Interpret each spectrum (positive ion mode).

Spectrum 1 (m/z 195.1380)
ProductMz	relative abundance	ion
81.0699	7	C6H9+
85.0648	8	C5H9O+
93.0699	9	C7H9+
95.0855	4	C7H11+
97.0648	5	C6H9O+ (C6H10O lost)
107.0855	12	C8H11+ (C4H8O2 lost)
109.1011	5	C8H13+ (C4H6O2 lost)
119.0855	24	C9H11+ (C3H8O2 lost)
121.0648	24	C8H9O+ (C4H10O lost)
121.1012	9	C9H13+ (C3H6O2 lost)
133.1012	11	C10H13+ (C2H6O2 lost)
135.0805	15	C9H11O+ (C3H8O lost)
135.1169	43	C10H15+ (C2H4O2 lost)
137.0961	11	C9H13O+ (C3H6O lost)
149.0961	5	C10H13O+ (C2H6O lost)
149.1326	14	C11H17+ (CH2O2 lost)
153.0911	6	C9H13O2+ (C3H6 lost)
159.1169	15	C12H15+ (2 H2O lost)
163.0754	6
177.0911	4
177.1275	44	C12H17O+ (H2O lost)
195.1380	100	C12H19O2+ precursor
Annotation: Ion formula C12H19O2+; adduct and structure open. Retention time: 6.1 min.

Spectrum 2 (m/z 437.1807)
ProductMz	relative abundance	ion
202.0777	67
203.0834	12
271.1335	8	C17H19O3+
299.0916	7
299.1272	11	C18H19O4+
313.1441	8	C19H21O4+
317.1387	9	C18H21O5+
327.1227	8	C19H19O5+
341.1384	10	C20H21O5+ (C2H8O4 lost)
345.1316	9
359.1134	8	C19H19O7+ (C3H10O2 lost)
359.1478	15	C20H23O6+ (C2H6O3 lost)
373.1646	9	C21H25O6+ (CH2O2 + H2O lost)
377.1603	12	C20H25O7+ (C2H4O2 lost)
387.1442	17	C21H23O7+ (CH6O2 lost)
387.1807	7
391.1757	8	C21H27O7+ (CH2O2 lost)
401.1596	11	C22H25O7+ (2 H2O lost)
405.1188	8
405.1557	20
419.1705	16	C22H27O8+ (H2O lost)
437.1796	100	C22H29O9+ precursor
Annotation: Ion formula C22H29O9+; adduct and structure open. Retention time: 6.1 min.

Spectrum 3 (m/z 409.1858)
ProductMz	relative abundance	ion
202.0777	100
203.0842	18
257.1171	16	C16H17O3+
271.0970	16
271.1325	21	C17H19O3+
285.1125	16
285.1489	16	C18H21O3+
303.1221	18	C17H19O5+
313.1430	15	C19H21O4+ (C2H8O4 lost)
317.1020	14
317.1367	18
331.1161	21
331.1539	23	C19H23O5+ (C2H6O3 lost)
345.1702	18	C20H25O5+ (CH2O2 + H2O lost)
349.1256	23
349.1649	15	C19H25O6+ (C2H4O2 lost)
363.1423	18
373.1649	15	C21H25O6+ (2 H2O lost)
377.1227	20
377.1613	16
391.1755	34	C21H27O7+ (H2O lost)
409.1851	83	C21H29O8+ precursor
Annotation: Ion C21H29O8+, likely [M+H]+ of C21H28O8; structure open. Retention time: 6.1 min.

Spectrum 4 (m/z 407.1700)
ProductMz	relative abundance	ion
202.0777	36
203.0827	8
241.1222	6	C16H17O2+
269.1174	7	C17H17O3+
283.1332	7	C18H19O3+
287.1266	7
301.1065	7	C17H17O5+
301.1422	7
311.1275	7	C19H19O4+ (C2H8O4 lost)
315.1217	9	C18H19O5+ (C3H8O3 lost)
315.1582	6	C19H23O4+ (C2H4O4 lost)
329.1378	12	C19H21O5+ (C2H6O3 lost)
343.1539	7	C20H23O5+ (CH2O2 + H2O lost)
347.1486	11	C19H23O6+ (C2H4O2 lost)
357.1330	7	C20H21O6+ (CH6O2 lost)
361.1638	9	C20H25O6+ (CH2O2 lost)
371.1496	6	C21H23O6+ (2 H2O lost)
375.1090	6
375.1445	10	C20H23O7+ (CH4O lost)
389.1237	6
389.1594	16	C21H25O7+ (H2O lost)
407.1687	100	C21H27O8+ precursor
Annotation: Ion formula C21H27O8+; adduct and structure open. Retention time: 6.1 min.

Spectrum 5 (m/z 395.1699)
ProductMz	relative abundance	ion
202.0777	83
203.0813	18
229.1221	12	C15H17O2+
243.1008	12	C15H15O3+
257.1175	20	C16H17O3+
271.1329	14	C17H19O3+
285.1119	17	C17H17O4+
289.1424	14	C17H21O4+
299.1277	14	C18H19O4+ (C2H8O4 lost)
303.1216	14
317.1383	26	C18H21O5+ (C2H6O3 lost)
321.1309	12
331.1541	16	C19H23O5+ (CH2O2 + H2O lost)
335.1133	13	C17H19O7+ (C3H8O lost)
335.1474	18
345.1336	20	C19H21O6+ (CH6O2 lost)
349.1618	14
359.1473	18
363.1080	11
363.1448	19	C19H23O7+ (CH4O lost)
377.1597	33	C20H25O7+ (H2O lost)
395.1684	100	C20H27O8+ precursor
Annotation: Ion C20H27O8+, likely [M+H]+ of C20H26O8; structure open. Retention time: 6.1 min.

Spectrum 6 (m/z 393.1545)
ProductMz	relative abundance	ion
202.0777	44
203.0828	7
227.1068	7	C15H15O2+
255.1015	7	C16H15O3+
269.1169	7	C17H17O3+
273.1114	9	C16H17O4+
283.1326	7	C18H19O3+
287.1274	9	C17H19O4+
297.1125	7	C18H17O4+ (C2H8O4 lost)
301.1070	11	C17H17O5+ (C3H8O3 lost)
301.1432	8	C18H21O4+ (C2H4O4 lost)
315.1228	14	C18H19O5+ (C2H6O3 lost)
315.1585	10	C19H23O4+ (CH2O4 lost)
329.1377	8	C19H21O5+ (CH2O2 + H2O lost)
333.1316	12
343.1169	7	C19H19O6+ (CH6O2 lost)
343.1544	9
347.1481	10	C19H23O6+ (CH2O2 lost)
361.1289	11	C19H21O7+ (CH4O lost)
375.1438	16	C20H23O7+ (H2O lost)
375.1802	11
393.1532	100	C20H25O8+ precursor
Annotation: Ion formula C20H25O8+; adduct and structure open. Retention time: 6.1 min.

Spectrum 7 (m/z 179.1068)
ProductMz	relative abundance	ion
81.0699	4	C6H9+ (C5H6O2 lost)
85.0284	3	C4H5O2+ (C7H10 lost)
91.0542	7	C7H7+ (C4H8O2 lost)
93.0698	3	C7H9+ (C4H6O2 lost)
95.0491	4	C6H7O+ (C5H8O lost)
95.0855	5	C7H11+ (C4H4O2 lost)
105.0699	9	C8H9+ (C3H6O2 lost)
107.0854	5	C8H11+ (C3H4O2 lost)
109.0648	7	C7H9O+ (C4H6O lost)
109.1012	4	C8H13+ (C3H2O2 lost)
119.0855	31	C9H11+ (C2H4O2 lost)
123.0805	6
133.0648	4	C9H9O+ (C2H6O lost)
133.1012	24	C10H13+ (CH2O2 lost)
137.0597	5	C8H9O2+ (C3H6 lost)
137.0961	20	C9H13O+ (C2H2O lost)
147.0805	4	C10H11O+ (CH4O lost)
151.0755	6	C9H11O2+ (C2H4 lost)
151.1117	31	C10H15O+ (CO lost)
161.0600	3
161.0961	29	C11H13O+ (H2O lost)
179.1067	100	C11H15O2+ precursor
Annotation: Ion formula C11H15O2+; adduct and structure open. Retention time: 6.2 min.

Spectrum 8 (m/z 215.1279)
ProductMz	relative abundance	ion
95.0854	11	C7H11+
109.1011	48	C8H13+
113.0596	28	C6H9O2+
119.0855	12	C9H11+ (C2H8O4 lost)
123.0804	6
127.0752	6	C7H11O2+ (C4H8O2 lost)
137.0961	100	C9H13O+ (C2H6O3 lost)
155.0703	6	C8H11O3+ (C3H8O lost)
155.1065	22	C9H15O2+ (C2H4O2 lost)
165.0909	71	C10H13O2+ (CH6O2 lost)
169.1017	6
169.1223	61	C10H17O2+ (CH2O2 lost)
173.0960	8
179.1065	8	C11H15O2+ (2 H2O lost)
183.1016	13	C10H15O3+ (CH4O lost)
187.0755	6
187.1118	11
197.1171	26	C11H17O3+ (H2O lost)
201.1121	25	C10H17O4+ (CH2 lost)
202.0777	31
203.0856	6
215.1267	17	C11H19O4+ precursor
Annotation: Ion formula C11H19O4+; adduct and structure open. Retention time: 6.2 min.

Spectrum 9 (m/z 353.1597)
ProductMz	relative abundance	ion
187.0755	14	C12H11O2+
201.0910	18	C13H13O2+
202.0777	100
203.0841	17
215.1067	18	C14H15O2+
219.1015	15	C13H15O3+
229.1222	19	C15H17O2+
233.1169	21	C14H17O3+
243.1015	16	C15H15O3+
247.0972	21	C14H15O4+
247.1339	16
257.1170	16	C16H17O3+ (C2H8O4 lost)
261.1118	16	C15H17O4+ (C3H8O3 lost)
275.1278	31	C16H19O4+ (C2H6O3 lost)
289.1425	14	C17H21O4+ (CH2O2 + H2O lost)
293.0989	16
293.1355	28
303.1223	18	C17H19O5+ (CH6O2 lost)
307.1508	14
321.1301	20
335.1476	28
353.1581	84	C18H25O7+ precursor
Annotation: Ion C18H25O7+, likely [M+H]+ of C18H24O7; structure open. Retention time: 6.2 min.

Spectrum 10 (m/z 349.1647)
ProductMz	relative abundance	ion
187.1119	8	C13H15O+
201.0910	10	C13H13O2+
202.0777	46
215.1065	12	C14H15O2+
229.0855	10	C14H13O3+
229.1224	12	C15H17O2+
243.1013	14	C15H15O3+
243.1377	14	C16H19O2+
257.1169	12	C16H17O3+ (C3H8O3 lost)
257.1540	11	C17H21O2+ (C2H4O4 lost)
271.0964	10	C16H15O4+ (C3H10O2 lost)
271.1326	19	C17H19O3+ (C2H6O3 lost)
275.1270	14	C16H19O4+ (C3H6O2 lost)
285.1483	12	C18H21O3+ (CH2O2 + H2O lost)
289.1067	15	C16H17O5+ (C3H8O lost)
289.1425	23	C17H21O4+ (C2H4O2 lost)
303.1234	12	C17H19O5+ (C2H6O lost)
303.1590	21	C18H23O4+ (CH2O2 lost)
317.1005	13
317.1371	14
331.1538	28	C19H23O5+ (H2O lost)
349.1641	100	C19H25O6+ precursor
Annotation: Ion formula C19H25O6+; adduct and structure open. Retention time: 6.2 min.

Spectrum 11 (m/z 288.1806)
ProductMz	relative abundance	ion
85.0284	41	C4H5O2+
99.0440	45	C5H7O2+
161.0962	5	C11H13O+
179.1071	9	C11H15O2+
185.0993	12
193.1225	8	C12H17O2+ (C2H9NO3 lost)
202.0777	100
203.0844	21
203.1066	21	C13H15O2+ (CH11NO3 lost)
221.1173	45	C13H17O3+ (CH9NO2 lost)
228.1112	5
229.1438	7	C12H21O4+ (C2H5NO lost)
239.1277	95	C13H19O4+ (CH7NO lost)
242.1279	5
271.1530	12	C14H23O5+ (NH3 lost)
Annotation: Lipid: CAR 7:1;O (C14H25NO5, [M+H]+). Retention time: 6.2 min.

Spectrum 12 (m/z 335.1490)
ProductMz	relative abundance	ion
187.1119	6	C13H15O+
201.0908	7	C13H13O2+
202.0777	35
203.0841	8
215.1066	10	C14H15O2+
229.1222	13	C15H17O2+
231.1013	6	C14H15O3+
243.1015	8	C15H15O3+ (C3H8O3 lost)
243.1373	9	C16H19O2+ (C2H4O4 lost)
247.1324	8	C15H19O3+ (C3H4O3 lost)
257.1174	14	C16H17O3+ (C2H6O3 lost)
261.1118	7	C15H17O4+ (C3H6O2 lost)
271.1332	9	C17H19O3+ (CH2O2 + H2O lost)
275.0902	8
275.1273	21	C16H19O4+ (C2H4O2 lost)
285.1127	8	C17H17O4+ (CH6O2 lost)
289.1066	7	C16H17O5+ (C2H6O lost)
289.1429	16	C17H21O4+ (CH2O2 lost)
303.1218	11	C17H19O5+ (CH4O lost)
317.1375	18	C18H21O5+ (H2O lost)
317.1739	12
335.1480	100	C18H23O6+ precursor
Annotation: Ion formula C18H23O6+; adduct and structure open. Retention time: 6.2 min.

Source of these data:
Listed for the study as a whole: Synechococcus, environmental samples
Instrument: Orbitrap Exploris 480
Method: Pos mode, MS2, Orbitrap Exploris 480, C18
Material: DOM extract with low algal extract (5 ug)
Title: DOM Interlab Ring Trial LCMS - Lab 26
Accession: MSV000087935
